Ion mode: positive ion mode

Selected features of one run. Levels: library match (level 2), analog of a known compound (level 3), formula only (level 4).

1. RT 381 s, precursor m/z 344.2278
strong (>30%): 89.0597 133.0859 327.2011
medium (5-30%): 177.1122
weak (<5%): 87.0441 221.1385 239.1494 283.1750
heptaethylene glycol, OCCOCCOCCOCCOCCOCCOCCO; C14H30O8, [M+NH4]+. No standard was run. Confidence 0.96.
Peak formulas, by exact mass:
- 327.2011 C14H31O8+ loss of NH3
- 177.1122 C8H17O4+ from *CCOCCOCCOCCO
- 133.0859 C6H13O3+ from *CCOCCOCCO
- 89.0597 C4H9O2+ from *CCOCCO
Ranked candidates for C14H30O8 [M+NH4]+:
- heptaethylene glycol, OCCOCCOCCOCCOCCOCCOCCO, p=96%
- something else, p=4%

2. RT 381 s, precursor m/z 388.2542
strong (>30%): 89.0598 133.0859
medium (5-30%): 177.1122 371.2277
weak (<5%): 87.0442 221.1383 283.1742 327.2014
Octaethylene glycol, OCCOCCOCCOCCOCCOCCOCCOCCO; C16H34O9, [M+NH4]+. No standard was run. Likely class: Organooxygen compounds. Confidence 0.91.
Peak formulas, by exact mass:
- 371.2277 C16H35O9+ loss of NH3
- 177.1122 C8H17O4+ from *CCOCCOCCOCCO
- 133.0859 C6H13O3+ from *CCOCCOCCO
- 89.0598 C4H9O2+ from *CCOCCO
- 87.0442 C4H7O2+
Ranked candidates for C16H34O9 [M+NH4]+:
- Octaethylene glycol, OCCOCCOCCOCCOCCOCCOCCOCCO, p=91%
- something else, p=9%

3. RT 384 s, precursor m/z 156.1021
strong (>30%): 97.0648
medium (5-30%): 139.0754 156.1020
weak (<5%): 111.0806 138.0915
The ion is C8H14NO2+. Confidence 1.00.
Peak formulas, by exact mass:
- 156.1020 precursor
- 139.0754 C8H11O2+ loss of NH3
- 97.0648 C6H9O+ loss of C2H5NO

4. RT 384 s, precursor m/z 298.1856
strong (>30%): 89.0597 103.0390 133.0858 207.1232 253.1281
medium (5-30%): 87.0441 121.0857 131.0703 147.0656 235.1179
The ion is C12H28NO7+. Confidence 1.00.
Peak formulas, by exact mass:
- 253.1281 C10H21O7+ loss of C2H7N
- 235.1179 C10H19O6+ loss of C2H9NO
- 207.1232 C9H19O5+ loss of C3H9NO2
- 147.0656 C6H11O4+
- 133.0858 C6H13O3+
- 131.0703 C6H11O3+
- 121.0857 C5H13O3+
- 103.0390 C4H7O3+
- 89.0597 C4H9O2+
- 87.0441 C4H7O2+

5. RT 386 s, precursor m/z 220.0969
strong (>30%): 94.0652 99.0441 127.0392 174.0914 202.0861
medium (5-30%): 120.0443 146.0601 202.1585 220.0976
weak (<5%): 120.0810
The ion is C12H14NO3+. Confidence 0.99.
Peak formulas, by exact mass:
- 220.0976 precursor
- 202.0861 C12H12NO2+ loss of H2O
- 174.0914 C11H12NO+ loss of CH2O2
- 146.0601 C9H8NO+ loss of C3H6O2
- 127.0392 C6H7O3+ loss of C6H7N
- 120.0810 C8H10N+
- 120.0443 C7H6NO+
- 99.0441 C5H7O2+
- 94.0652 C6H8N+

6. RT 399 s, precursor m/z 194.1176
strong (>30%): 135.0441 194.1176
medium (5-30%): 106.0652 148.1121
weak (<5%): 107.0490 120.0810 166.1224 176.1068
C11H16NO2+; most likely C11H15NO2 as [M+H]+. No structure assigned. Confidence 0.95.
Peak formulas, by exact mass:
- 194.1176 precursor
- 176.1068 C11H14NO+ loss of H2O
- 148.1121 C10H14N+ loss of CH2O2
- 135.0441 C8H7O2+ loss of C3H9N
- 120.0810 C8H10N+ loss of C3H6O2
- 107.0490 C7H7O+ loss of C4H9NO
- 106.0652 C7H8N+ loss of C4H8O2
Ranked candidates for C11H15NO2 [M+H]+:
- 2-phenyl-2-(propylamino)acetic acid, CCCNC(C(=O)O)c1ccccc1, p=49%
- something else, p=51%

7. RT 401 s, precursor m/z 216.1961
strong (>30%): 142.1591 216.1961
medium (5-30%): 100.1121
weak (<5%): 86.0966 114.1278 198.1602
C12H26NO2+; most likely C12H25NO2 as [M+H]+. No structure assigned. Likely class: Carboxylic acids and derivatives. Confidence 0.99.
Peak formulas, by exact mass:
- 216.1961 precursor
- 142.1591 C9H20N+ loss of C3H6O2
- 100.1121 C6H14N+
Ranked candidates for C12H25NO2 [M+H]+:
- 3-(dibutylamino)-2-methylpropanoic acid, CCCCN(CCCC)CC(C)C(=O)O, p=10%
- methyl 3-(dibutylamino)propanoate, CCCCN(CCCC)CCC(=O)OC, p=5%
- something else, p=85%

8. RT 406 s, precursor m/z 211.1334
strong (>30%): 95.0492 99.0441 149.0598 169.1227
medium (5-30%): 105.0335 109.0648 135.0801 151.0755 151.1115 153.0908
The ion is C12H19O3+. Confidence 1.00.
Peak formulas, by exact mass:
- 169.1227 C10H17O2+ loss of C2H2O
- 153.0908 C9H13O2+ loss of C3H6O
- 151.1115 C10H15O+ loss of C2H4O2
- 151.0755 C9H11O2+ loss of C3H8O
- 149.0598 C9H9O2+ loss of C3H10O
- 135.0801 C9H11O+ loss of C3H8O2
- 109.0648 C7H9O+
- 105.0335 C7H5O+
- 99.0441 C5H7O2+
- 95.0492 C6H7O+

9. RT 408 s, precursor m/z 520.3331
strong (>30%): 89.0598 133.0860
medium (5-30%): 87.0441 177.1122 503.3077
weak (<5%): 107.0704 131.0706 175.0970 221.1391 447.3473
Level 2: undecaethylene glycol | C22H46O12 | [M+NH4]+ | O(CCOCCOCCOCCOCCO)CCOCCOCCOCCOCCOCCO.
Peak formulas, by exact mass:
- 503.3077 C22H47O12+ loss of NH3
- 221.1391 C10H21O5+ from *CCOCCOCCOCCOCCO
- 177.1122 C8H17O4+ from *CCOCCOCCOCCO
- 175.0970 C8H15O4+
- 133.0860 C6H13O3+ from *CCOCCOCCO
- 131.0706 C6H11O3+
- 89.0598 C4H9O2+ from *CCOCCO
- 87.0441 C4H7O2+

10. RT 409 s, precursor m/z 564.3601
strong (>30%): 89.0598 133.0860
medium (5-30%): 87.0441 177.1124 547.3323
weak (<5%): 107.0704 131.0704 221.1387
Level 2: dodecaethylene glycol | C24H50O13 | [M+NH4]+ | OCCOCCOCCOCCOCCOCCOCCOCCOCCOCCOCCOCCO.
Peak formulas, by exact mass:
- 547.3323 C24H51O13+ loss of NH3
- 221.1387 C10H21O5+ from *CCOCCOCCOCCOCCO
- 177.1124 C8H17O4+ from *CCOCCOCCOCCO
- 133.0860 C6H13O3+ from *CCOCCOCCO
- 131.0704 C6H11O3+
- 89.0598 C4H9O2+ from *CCOCCO
- 87.0441 C4H7O2+

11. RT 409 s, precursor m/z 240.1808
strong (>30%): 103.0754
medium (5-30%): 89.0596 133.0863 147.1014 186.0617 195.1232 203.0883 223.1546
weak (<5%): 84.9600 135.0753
Tetraglyme, COCCOCCOCCOCCOC; C10H22O5, [M+NH4]+. No standard was run. Confidence 0.93.
Peak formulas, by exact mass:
- 223.1546 C10H23O5+ loss of NH3
- 195.1232 C8H19O5+ loss of C2H7N
- 147.1014 C7H15O3+ from *CCOCCOCCOC
- 103.0754 C5H11O2+ from *CCOCCOC
- 89.0596 C4H9O2+ from *COCCOC
Ranked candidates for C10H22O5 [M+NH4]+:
- Tetraglyme, COCCOCCOCCOCCOC, p=93%
- something else, p=7%

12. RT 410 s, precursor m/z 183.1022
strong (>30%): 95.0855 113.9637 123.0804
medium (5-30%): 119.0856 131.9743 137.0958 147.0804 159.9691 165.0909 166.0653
The ion is C10H15O3+. Confidence 0.99.
Peak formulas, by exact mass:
- 165.0909 C10H13O2+ loss of H2O
- 147.0804 C10H11O+ loss of 2 H2O
- 137.0958 C9H13O+ loss of CH2O2
- 123.0804 C8H11O+ loss of C2H4O2
- 119.0856 C9H11+ loss of CH2O2 + H2O
- 95.0855 C7H11+ loss of C3H4O3

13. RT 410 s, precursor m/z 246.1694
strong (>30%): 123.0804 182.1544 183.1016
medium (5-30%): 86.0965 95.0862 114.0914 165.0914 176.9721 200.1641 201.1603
The ion is C12H24NO4+. Confidence 0.96.
Peak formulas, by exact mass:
- 200.1641 C11H22NO2+ loss of CH2O2
- 183.1016 C10H15O3+ loss of C2H9NO
- 182.1544 C11H20NO+ loss of CH2O2 + H2O
- 165.0914 C10H13O2+ loss of C2H11NO2
- 123.0804 C8H11O+
- 114.0914 C6H12NO+
- 95.0862 C7H11+
- 86.0965 C5H12N+

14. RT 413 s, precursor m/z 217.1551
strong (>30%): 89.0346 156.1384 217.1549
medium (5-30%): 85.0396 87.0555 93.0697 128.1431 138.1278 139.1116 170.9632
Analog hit: prima-1 | O=C1C2CCN(CC2)C1(CO)CO | [M+NH4]+ | delta +14.0157 | +CH2. Ion C10H21N2O3+, neutral C10H17NO3. The scaffold is a hypothesis.
Peak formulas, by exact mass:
- 217.1549 precursor
- 156.1384 C9H18NO+ loss of CH3NO2
- 139.1116 C9H15O+ loss of CH6N2O2
- 138.1278 C9H16N+ loss of CH5NO3
- 128.1431 C8H18N+ loss of C2H3NO3
- 93.0697 C7H9+
- 89.0346 C2H5N2O2+
- 87.0555 C3H7N2O+
- 85.0396 C3H5N2O+

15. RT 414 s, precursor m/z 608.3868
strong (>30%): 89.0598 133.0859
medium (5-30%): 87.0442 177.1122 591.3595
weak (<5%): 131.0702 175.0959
Level 3: C26H54O14 | [M+NH4]+ | HO-PEG13-OH or isomer | OCCOCCOCCOCCOCCOCCOCCOCCOCCOCCOCCOCCOCCO.
Peak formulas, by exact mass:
- 177.1122 C8H17O4+
- 133.0859 C6H13O3+
- 89.0598 C4H9O2+
- 87.0442 C4H7O2+

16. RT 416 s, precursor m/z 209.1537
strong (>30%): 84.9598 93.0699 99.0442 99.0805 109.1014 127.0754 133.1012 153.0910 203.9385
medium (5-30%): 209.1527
The ion is C13H21O2+. Confidence 1.00.
Peak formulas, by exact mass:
- 209.1527 precursor
- 153.0910 C9H13O2+ loss of C4H8
- 133.1012 C10H13+ loss of C3H8O2
- 127.0754 C7H11O2+ loss of C6H10
- 109.1014 C8H13+
- 99.0805 C6H11O+
- 99.0442 C5H7O2+
- 93.0699 C7H9+

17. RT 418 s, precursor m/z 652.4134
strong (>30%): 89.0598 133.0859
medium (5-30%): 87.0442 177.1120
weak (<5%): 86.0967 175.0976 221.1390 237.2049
[M+NH4]+ of C28H58O15. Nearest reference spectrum HO-PEG14-OH, OCCOCCOCCOCCOCCOCCOCCOCCOCCOCCOCCOCCOCCOCCO; the fit is partial, so an isomer is as likely.
Peak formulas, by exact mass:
- 221.1390 C10H21O5+
- 177.1120 C8H17O4+
- 133.0859 C6H13O3+
- 89.0598 C4H9O2+
- 87.0442 C4H7O2+

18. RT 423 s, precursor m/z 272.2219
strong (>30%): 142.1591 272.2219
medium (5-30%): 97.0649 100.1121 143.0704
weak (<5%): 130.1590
C15H30NO3+; most likely C15H29NO3 as [M+H]+. No structure assigned. Confidence 0.99.
Peak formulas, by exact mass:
- 272.2219 precursor
- 143.0704 C7H11O3+
- 142.1591 C9H20N+
- 100.1121 C6H14N+
- 97.0649 C6H9O+
Ranked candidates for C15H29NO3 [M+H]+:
- 4-[(dibutylamino)methyl]oxane-4-carboxylic acid, CCCCN(CCCC)CC1(C(=O)O)CCOCC1, p=35%
- 3-[(dibutylamino)methyl]oxane-3-carboxylic acid, CCCCN(CCCC)CC1(C(=O)O)CCCOC1, p=5%
- 4-[[bis(2-methylpropyl)amino]methyl]oxane-4-carboxylic acid, CC(C)CN(CC(C)C)CC1(C(=O)O)CCOCC1, p=5%
- something else, p=55%

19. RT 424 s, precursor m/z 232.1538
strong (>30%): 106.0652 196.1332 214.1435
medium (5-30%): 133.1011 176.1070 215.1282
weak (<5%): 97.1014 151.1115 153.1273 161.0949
The ion is C11H22NO4+. Confidence 0.98.
Peak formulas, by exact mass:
- 215.1282 C11H19O4+ loss of NH3
- 214.1435 C11H20NO3+ loss of H2O
- 196.1332 C11H18NO2+ loss of 2 H2O
- 153.1273 C10H17O+ loss of CH5NO3
- 151.1115 C10H15O+ loss of CH7NO3
- 133.1011 C10H13+ loss of CH9NO4
- 106.0652 C7H8N+
- 97.1014 C7H13+

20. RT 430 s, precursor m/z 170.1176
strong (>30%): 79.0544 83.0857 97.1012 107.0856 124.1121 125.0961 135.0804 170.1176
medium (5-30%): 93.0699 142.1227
The ion is C9H16NO2+. Confidence 1.00.
Peak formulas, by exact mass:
- 170.1176 precursor
- 142.1227 C8H16NO+ loss of CO
- 135.0804 C9H11O+ loss of H2O + NH3
- 125.0961 C8H13O+ loss of CH3NO
- 124.1121 C8H14N+ loss of CH2O2
- 107.0856 C8H11+ loss of CH5NO2
- 97.1012 C7H13+ loss of C2H3NO2
- 93.0699 C7H9+ loss of C2H7NO2
- 83.0857 C6H11+ loss of C3H5NO2
- 79.0544 C6H7+ loss of C3H9NO2

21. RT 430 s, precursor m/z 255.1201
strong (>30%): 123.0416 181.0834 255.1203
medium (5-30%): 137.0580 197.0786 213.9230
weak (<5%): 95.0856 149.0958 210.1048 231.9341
C11H20NaO5+; most likely C11H20O5 as [M+Na]+. No structure assigned. Confidence 0.94.
Peak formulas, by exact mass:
- 255.1203 precursor
- 197.0786 C8H14NaO4+ loss of C3H6O
- 181.0834 C8H14NaO3+ loss of C3H6O2
- 149.0958 C10H13O+
- 137.0580 C6H10NaO2+
- 123.0416 C5H8NaO2+
- 95.0856 C7H11+

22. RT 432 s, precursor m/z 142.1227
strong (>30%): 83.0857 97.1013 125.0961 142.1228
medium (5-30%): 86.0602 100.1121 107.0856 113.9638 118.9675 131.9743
The ion is C8H16NO+. May be an in-source fragment. Confidence 1.00.
Peak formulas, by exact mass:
- 142.1228 precursor
- 125.0961 C8H13O+ loss of NH3
- 107.0856 C8H11+ loss of H2O + NH3
- 100.1121 C6H14N+ loss of C2H2O
- 97.1013 C7H13+ loss of CH3NO
- 86.0602 C4H8NO+ loss of C4H8
- 83.0857 C6H11+ loss of C2H5NO

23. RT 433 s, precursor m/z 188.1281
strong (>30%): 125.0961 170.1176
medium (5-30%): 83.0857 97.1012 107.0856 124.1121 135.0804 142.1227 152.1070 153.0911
C9H18NO3+; most likely C9H17NO3 as [M+H]+. No structure assigned. Confidence 0.98.
Peak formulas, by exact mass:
- 170.1176 C9H16NO2+ loss of H2O
- 153.0911 C9H13O2+ loss of H2O + NH3
- 152.1070 C9H14NO+ loss of 2 H2O
- 142.1227 C8H16NO+ loss of CH2O2
- 135.0804 C9H11O+ loss of 2 H2O + NH3
- 125.0961 C8H13O+ loss of CH5NO2
- 124.1121 C8H14N+ loss of CH2O2 + H2O
- 107.0856 C8H11+ loss of CH7NO3
- 97.1012 C7H13+ loss of C2H5NO3
- 83.0857 C6H11+
Ranked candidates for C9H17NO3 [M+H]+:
- 9-amino-9-oxononanoic acid, NC(=O)CCCCCCCC(=O)O, p=33%
- 8-amino-7-oxononanoic acid, CC(N)C(=O)CCCCCC(=O)O, p=7%
- 8-amino-2-methyl-8-oxooctanoic acid, CC(CCCCCC(N)=O)C(=O)O, p=5%
- something else, p=55%

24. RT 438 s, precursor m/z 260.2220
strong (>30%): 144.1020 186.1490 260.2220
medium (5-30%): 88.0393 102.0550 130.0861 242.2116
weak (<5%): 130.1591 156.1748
C14H30NO3+; most likely C14H29NO3 as [M+H]+. No structure assigned. Confidence 0.98.
Peak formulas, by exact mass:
- 260.2220 precursor
- 242.2116 C14H28NO2+ loss of H2O
- 186.1490 C10H20NO2+ loss of C4H10O
- 144.1020 C7H14NO2+
- 130.0861 C6H12NO2+
- 102.0550 C4H8NO2+
- 88.0393 C3H6NO2+

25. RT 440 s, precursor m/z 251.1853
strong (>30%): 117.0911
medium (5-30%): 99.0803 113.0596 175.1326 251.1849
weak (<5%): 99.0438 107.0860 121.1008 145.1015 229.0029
C12H27O5+; most likely C12H26O5 as [M+H]+. No structure assigned. Confidence 0.95.
Peak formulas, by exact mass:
- 251.1849 precursor
- 175.1326 C9H19O3+ loss of C3H8O2
- 117.0911 C6H13O2+
- 113.0596 C6H9O2+
- 99.0803 C6H11O+
Ranked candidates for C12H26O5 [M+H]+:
- CC(O)COCC(C)OC(C)COCC(C)O, p=29%
- Tetrapropylene glycol, CC(O)COC(C)COC(C)COC(C)CO, p=18%
- CC(O)COC(C)COCC(C)OCC(C)O, p=17%
- 1-[2-[2-(2-hydroxypropoxy)propoxy]propoxy]propan-2-ol, CC(O)COCC(C)OCC(C)OCC(C)O, p=9%
- 3-[3-[3-(3-hydroxypropoxy)propoxy]propoxy]propan-1-ol, OCCCOCCCOCCCOCCCO, p=9%
- something else, p=18%

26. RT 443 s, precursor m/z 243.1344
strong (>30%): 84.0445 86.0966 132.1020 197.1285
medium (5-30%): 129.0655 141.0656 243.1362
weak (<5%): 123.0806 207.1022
C11H19N2O4+; most likely C11H18N2O4 as [M+H]+. No structure assigned. Confidence 0.91.
Peak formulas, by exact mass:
- 243.1362 precursor
- 197.1285 C10H17N2O2+ loss of CH2O2
- 141.0656 C6H9N2O2+
- 132.1020 C6H14NO2+
- 129.0655 C5H9N2O2+
- 123.0806 C8H11O+
- 86.0966 C5H12N+
- 84.0445 C4H6NO+
Ranked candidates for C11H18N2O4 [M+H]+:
- Pyroglutamylleucine, CC(C)CC(NC(=O)C1CCC(=O)N1)C(=O)O, p=13%
- CC(C)CC1NC(=O)C(CCC(=O)O)NC1=O, p=3%
- something else, p=84%

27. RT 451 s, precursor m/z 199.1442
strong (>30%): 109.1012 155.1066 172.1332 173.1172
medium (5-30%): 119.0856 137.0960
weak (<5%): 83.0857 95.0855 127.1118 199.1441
The ion is C10H19N2O2+. Confidence 0.97.
Peak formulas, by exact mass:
- 199.1441 precursor
- 172.1332 C9H18NO2+ loss of HCN
- 155.1066 C9H15O2+ loss of CH4N2
- 137.0960 C9H13O+ loss of CH6N2O
- 119.0856 C9H11+ loss of CH8N2O2
- 109.1012 C8H13+ loss of C2H6N2O2
- 95.0855 C7H11+
- 83.0857 C6H11+

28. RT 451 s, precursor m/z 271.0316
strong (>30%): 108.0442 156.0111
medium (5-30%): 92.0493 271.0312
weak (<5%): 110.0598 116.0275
[M+H]+ of sulfamethizole (C9H10N4O2S2); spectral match. Cc1nnc(NS(=O)(=O)c2ccc(N)cc2)s1.
Peak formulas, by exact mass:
- 271.0312 precursor
- 156.0111 C6H6NO2S+ from *S(=O)(=O)c1ccc(N)cc1
- 116.0275 C3H6N3S+
- 110.0598 C6H8NO+
- 108.0442 C6H6NO+
- 92.0493 C6H6N+ from *c1ccc(N)cc1

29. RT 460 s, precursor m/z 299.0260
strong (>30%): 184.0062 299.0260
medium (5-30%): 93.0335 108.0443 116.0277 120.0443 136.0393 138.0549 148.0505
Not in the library, but it fragments like sulfamethizole (Cc1nnc(NS(=O)(=O)c2ccc(N)cc2)s1) offset by +27.9949 = +CO. That gives C10H10N4O3S2 ([M+H]+). Treat the relationship as a lead only.
Peak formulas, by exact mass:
- 299.0260 precursor
- 184.0062 C7H6NO3S+
- 148.0505 C7H6N3O+
- 138.0549 C7H8NO2+
- 136.0393 C7H6NO2+
- 120.0443 C7H6NO+
- 116.0277 C3H6N3S+
- 108.0443 C6H6NO+
- 93.0335 C6H5O+

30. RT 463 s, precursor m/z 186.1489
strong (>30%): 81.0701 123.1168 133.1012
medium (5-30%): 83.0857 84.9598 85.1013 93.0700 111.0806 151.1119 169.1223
The ion is C10H20NO2+. Confidence 0.99.
Peak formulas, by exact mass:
- 169.1223 C10H17O2+ loss of NH3
- 151.1119 C10H15O+ loss of H2O + NH3
- 133.1012 C10H13+ loss of 2 H2O + NH3
- 123.1168 C9H15+ loss of CH5NO2
- 111.0806 C7H11O+ loss of C3H9NO
- 93.0700 C7H9+ loss of C3H11NO2
- 85.1013 C6H13+
- 83.0857 C6H11+
- 81.0701 C6H9+
